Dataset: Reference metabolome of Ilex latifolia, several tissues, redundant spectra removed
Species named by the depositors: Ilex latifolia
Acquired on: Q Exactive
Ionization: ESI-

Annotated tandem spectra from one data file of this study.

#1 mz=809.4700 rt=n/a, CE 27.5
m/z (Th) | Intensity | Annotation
59.014 | 20 | C2H3O2-
61.988 | 16 | 
71.014 | 11 | C3H3O2-
73.029 | 3 | 
85.030 | 9 | C4H5O2-
89.024 | 4 | C3H5O3-
101.024 | 7 | C4H5O3-
113.024 | 5 | C5H5O3-
131.035 | 3 | 
191.056 | 4 | 
471.349 | 12 | C30H47O4-
603.389 | 3 | 
749.448 | 100 | C41H65O12- (C2H4O2 lost)
750.453 | 25 | 
Identity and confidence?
Composition C43H69O14-; not identified further.

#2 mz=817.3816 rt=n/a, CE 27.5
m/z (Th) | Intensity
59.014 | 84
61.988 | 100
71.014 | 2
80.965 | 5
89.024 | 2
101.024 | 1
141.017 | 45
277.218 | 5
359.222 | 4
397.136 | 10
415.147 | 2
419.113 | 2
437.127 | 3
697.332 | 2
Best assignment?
Unknown.

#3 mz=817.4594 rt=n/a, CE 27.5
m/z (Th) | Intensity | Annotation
150.069 | 48 | C9H10O2-•
162.069 | 6 | C10H10O2-•
163.077 | 22 | C10H11O2-
164.084 | 5 | C10H12O2-•
179.108 | 10 | C11H15O2-
313.238 | 7 | 
432.324 | 10 | C27H44O4-•
446.340 | 9 | C28H46O4-•
447.348 | 21 | C28H47O4-
474.335 | 8 | C29H46O5-•
492.345 | 10 | 
493.354 | 33 | C29H49O6-
655.406 | 15 | C35H59O11- (C6H10O5 lost)
817.460 | 100 | precursor
Which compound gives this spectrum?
C41H69O16-; most likely C41H70O16 as [M-H]-. No structure assigned.

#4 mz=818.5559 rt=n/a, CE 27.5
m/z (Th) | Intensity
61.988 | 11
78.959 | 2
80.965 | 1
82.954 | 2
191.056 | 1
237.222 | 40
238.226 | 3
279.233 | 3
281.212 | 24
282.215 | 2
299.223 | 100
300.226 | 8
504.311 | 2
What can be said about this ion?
No annotation.

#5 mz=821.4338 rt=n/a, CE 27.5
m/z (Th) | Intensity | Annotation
59.014 | 31 | C2H3O2-
71.014 | 47 | C3H3O2-
73.030 | 16 | C3H5O2-
83.014 | 7 | C4H3O2-
85.030 | 25 | C4H5O2-
89.024 | 8 | C3H5O3-
101.025 | 33 | C4H5O3-
113.025 | 19 | C5H5O3-
131.035 | 7 | C5H7O4-
161.046 | 21 | C6H9O5-
599.358 | 7 | 
717.422 | 6 | C40H61O11- (C3H4O4 lost)
761.412 | 100 | C41H61O13- (C2H4O2 lost)
762.417 | 24 | 
Identity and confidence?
Tentative composition C43H65O15-.

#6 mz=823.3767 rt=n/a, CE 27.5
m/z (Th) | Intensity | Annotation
59.014 | 19 | C2H3O2-
71.014 | 28 | C3H3O2-
75.009 | 36 | C2H3O3-
85.030 | 32 | C4H5O2-
87.009 | 7 | C3H3O3-
101.024 | 8 | C4H5O3-
113.025 | 22 | C5H5O3-
116.929 | 10 | 
133.030 | 19 | C8H5O2-
173.118 | 7 | C9H17O3-
177.019 | 11 | C9H5O4-
191.056 | 9 | C7H11O6-
351.073 | 9 | C16H15O9-
823.378 | 100 | precursor
Which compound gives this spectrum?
C41H59O17-; most likely C41H60O17 as [M-H]-. No structure assigned.

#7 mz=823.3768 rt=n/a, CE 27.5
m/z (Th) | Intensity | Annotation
59.014 | 21 | C2H3O2-
71.014 | 27 | C3H3O2-
72.993 | 8 | C2HO3-
73.030 | 8 | C3H5O2-
75.009 | 30 | C2H3O3-
85.030 | 27 | C4H5O2-
87.009 | 13 | C3H3O3-
99.009 | 10 | C4H3O3-
101.025 | 10 | C4H5O3-
113.025 | 19 | C5H5O3-
115.004 | 5 | C4H3O4-
135.045 | 5 | C8H7O2-
191.056 | 6 | C7H11O6-
823.377 | 100 | precursor
What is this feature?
C41H59O17-; most likely C41H60O17 as [M-H]-. No structure assigned.

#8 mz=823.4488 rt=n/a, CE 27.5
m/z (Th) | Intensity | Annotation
59.014 | 47 | C2H3O2-
71.014 | 18 | C3H3O2-
73.030 | 11 | C3H5O2-
83.014 | 5 | C4H3O2-
85.029 | 18 | C4H5O2-
89.025 | 7 | C3H5O3-
101.025 | 29 | C4H5O3-
131.035 | 25 | C5H7O4-
701.426 | 37 | 
702.428 | 5 | 
719.437 | 11 | C40H63O11- (C3H4O4 lost)
763.427 | 100 | C41H63O13- (C2H4O2 lost)
764.429 | 22 | 
781.445 | 5 | 
Annotation?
Composition C43H67O15-; not identified further.
